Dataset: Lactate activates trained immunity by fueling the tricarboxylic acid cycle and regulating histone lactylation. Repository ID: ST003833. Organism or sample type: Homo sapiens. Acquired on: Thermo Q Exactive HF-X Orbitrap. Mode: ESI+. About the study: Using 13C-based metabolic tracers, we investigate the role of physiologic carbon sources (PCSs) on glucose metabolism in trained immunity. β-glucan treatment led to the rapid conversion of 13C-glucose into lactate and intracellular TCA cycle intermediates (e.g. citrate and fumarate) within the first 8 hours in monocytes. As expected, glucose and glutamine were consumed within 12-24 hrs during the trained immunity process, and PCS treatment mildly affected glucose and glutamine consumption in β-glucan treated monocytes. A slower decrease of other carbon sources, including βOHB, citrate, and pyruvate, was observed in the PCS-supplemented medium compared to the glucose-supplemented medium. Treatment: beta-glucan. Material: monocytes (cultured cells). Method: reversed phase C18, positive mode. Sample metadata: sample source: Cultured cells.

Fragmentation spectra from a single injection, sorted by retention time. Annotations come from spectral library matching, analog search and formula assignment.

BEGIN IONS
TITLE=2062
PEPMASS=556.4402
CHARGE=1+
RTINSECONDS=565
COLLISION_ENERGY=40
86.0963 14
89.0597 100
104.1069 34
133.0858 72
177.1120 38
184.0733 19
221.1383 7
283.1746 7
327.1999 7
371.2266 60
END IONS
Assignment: The ion is C28H62NO9+. Likely class: Organooxygen compounds.
Annotated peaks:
- 371.2266: C16H35O9+
- 327.1999: C14H31O8+
- 283.1746: C12H27O7+
- 221.1383: C10H21O5+
- 177.1120: C8H17O4+
- 133.0858: C6H13O3+
- 89.0597: C4H9O2+

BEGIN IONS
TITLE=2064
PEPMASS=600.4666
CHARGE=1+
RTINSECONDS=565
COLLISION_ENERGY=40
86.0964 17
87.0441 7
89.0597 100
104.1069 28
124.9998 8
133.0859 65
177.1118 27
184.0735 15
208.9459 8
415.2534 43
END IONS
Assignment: The ion is C30H66NO10+. Likely class: Organooxygen compounds.
Annotated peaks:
- 415.2534: C18H39O10+
- 177.1118: C8H17O4+
- 133.0859: C6H13O3+
- 89.0597: C4H9O2+
- 87.0441: C4H7O2+

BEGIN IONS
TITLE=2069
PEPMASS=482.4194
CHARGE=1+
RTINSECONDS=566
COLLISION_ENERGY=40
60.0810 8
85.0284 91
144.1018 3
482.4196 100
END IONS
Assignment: Fragments are those of a acylcarnitine. Mass fits CAR 22:1, C29H55NO4, as [M+H]+. Double-bond position and branching are not determined.
Annotated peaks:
- 482.4196: C29H56NO4+ precursor
- 85.0284: C4H5O2+
- 60.0810: C3H10N+

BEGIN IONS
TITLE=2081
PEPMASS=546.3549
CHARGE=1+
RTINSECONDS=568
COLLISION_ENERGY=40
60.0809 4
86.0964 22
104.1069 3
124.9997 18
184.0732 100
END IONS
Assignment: lysophosphatidylcholine; LPC 20:3; C28H52NO7P; [M+H]+.
Annotated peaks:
- 124.9997: C2H6O4P+
- 86.0964: C5H12N+
- 60.0809: C3H10N+

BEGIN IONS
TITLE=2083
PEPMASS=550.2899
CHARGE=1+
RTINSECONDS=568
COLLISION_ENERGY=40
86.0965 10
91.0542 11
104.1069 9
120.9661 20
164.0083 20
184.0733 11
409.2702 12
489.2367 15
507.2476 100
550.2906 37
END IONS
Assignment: The ion is C27H46NNaO7P+.
Annotated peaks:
- 550.2906: C27H46NNaO7P+ precursor
- 507.2476: C25H41NaO7P+
- 489.2367: C25H39NaO6P+
- 409.2702: C25H38NaO3+
- 164.0083: C2H8NNaO4P+
- 104.1069: C5H14NO+
- 91.0542: C7H7+
- 86.0965: C5H12N+

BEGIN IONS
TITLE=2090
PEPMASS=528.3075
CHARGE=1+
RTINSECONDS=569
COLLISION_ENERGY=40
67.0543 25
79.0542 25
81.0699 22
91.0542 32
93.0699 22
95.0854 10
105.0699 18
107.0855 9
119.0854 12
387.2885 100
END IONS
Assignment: lysophosphatidylethanolamine; LPE 22:5; C27H46NO7P; [M+H]+.
Annotated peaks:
- 387.2885: C25H39O3+
- 119.0854: C9H11+
- 107.0855: C8H11+
- 105.0699: C8H9+
- 95.0854: C7H11+
- 93.0699: C7H9+
- 91.0542: C7H7+
- 81.0699: C6H9+
- 79.0542: C6H7+
- 67.0543: C5H7+

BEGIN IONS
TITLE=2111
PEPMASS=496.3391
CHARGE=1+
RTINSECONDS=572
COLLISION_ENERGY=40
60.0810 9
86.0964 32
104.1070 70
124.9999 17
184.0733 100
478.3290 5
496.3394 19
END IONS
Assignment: Fragments are those of a lysophosphatidylcholine. Mass fits LPC 16:0, C24H50NO7P, as [M+H]+.
Annotated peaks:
- 496.3394: C24H51NO7P+ precursor
- 478.3290: C24H49NO6P+
- 124.9999: C2H6O4P+
- 104.1070: C5H14NO+
- 86.0964: C5H12N+
- 60.0810: C3H10N+

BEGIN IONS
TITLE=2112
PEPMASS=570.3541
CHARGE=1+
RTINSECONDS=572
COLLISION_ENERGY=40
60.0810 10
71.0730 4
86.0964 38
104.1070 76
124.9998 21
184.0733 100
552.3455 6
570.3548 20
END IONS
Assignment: [M+H]+ of LPC 22:5, C30H52NO7P (rule-based lipid annotation).
Annotated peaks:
- 570.3548: C30H53NO7P+ precursor
- 552.3455: C30H51NO6P+
- 124.9998: C2H6O4P+
- 104.1070: C5H14NO+
- 86.0964: C5H12N+
- 60.0810: C3H10N+

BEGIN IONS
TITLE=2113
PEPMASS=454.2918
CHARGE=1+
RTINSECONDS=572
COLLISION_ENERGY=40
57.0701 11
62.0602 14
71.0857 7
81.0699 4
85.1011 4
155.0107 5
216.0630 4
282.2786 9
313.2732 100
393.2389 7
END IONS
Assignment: Fragments are those of a lysophosphatidylethanolamine. Mass fits LPE 16:0, C21H44NO7P, as [M+H]+. Branching and the place of the chain on the backbone are not determined.
Annotated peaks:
- 393.2389: C19H38O6P+
- 313.2732: C19H37O3+
- 282.2786: C18H36NO+
- 216.0630: C5H15NO6P+
- 155.0107: C3H8O5P+
- 81.0699: C6H9+
- 71.0857: C5H11+
- 62.0602: C2H8NO+
- 57.0701: C4H9+

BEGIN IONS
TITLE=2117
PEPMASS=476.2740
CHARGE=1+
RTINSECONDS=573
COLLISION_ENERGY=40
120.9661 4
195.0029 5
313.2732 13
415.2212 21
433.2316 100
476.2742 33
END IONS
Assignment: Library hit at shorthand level: LPE 16:0 | C21H44NO7P | [M+Na]+. Branching and the place of the chain on the backbone are not determined.
Annotated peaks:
- 476.2742: C21H44NNaO7P+ precursor
- 433.2316: C19H39NaO7P+
- 415.2212: C19H37NaO6P+
- 313.2732: C19H37O3+
- 195.0029: C3H9NaO6P+

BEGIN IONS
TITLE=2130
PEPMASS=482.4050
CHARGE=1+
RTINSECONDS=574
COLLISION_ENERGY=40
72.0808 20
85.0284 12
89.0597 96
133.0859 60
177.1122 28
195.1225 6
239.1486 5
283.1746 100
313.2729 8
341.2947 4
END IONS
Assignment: The ion is C25H56NO7+.
Annotated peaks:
- 283.1746: C12H27O7+
- 239.1486: C10H23O6+
- 195.1225: C8H19O5+
- 85.0284: C4H5O2+

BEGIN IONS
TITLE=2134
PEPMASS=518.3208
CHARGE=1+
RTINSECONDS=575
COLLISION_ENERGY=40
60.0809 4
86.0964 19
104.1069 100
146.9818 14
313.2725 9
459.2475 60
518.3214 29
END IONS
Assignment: Lipid LPC 16:0 (C24H50NO7P, [M+Na]+), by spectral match. The spectrum gives chain length, not branching or attachment site.
Annotated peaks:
- 518.3214: C24H50NNaO7P+ precursor
- 459.2475: C21H41NaO7P+
- 313.2725: C19H37O3+
- 146.9818: C2H5NaO4P+
- 104.1069: C5H14NO+
- 86.0964: C5H12N+
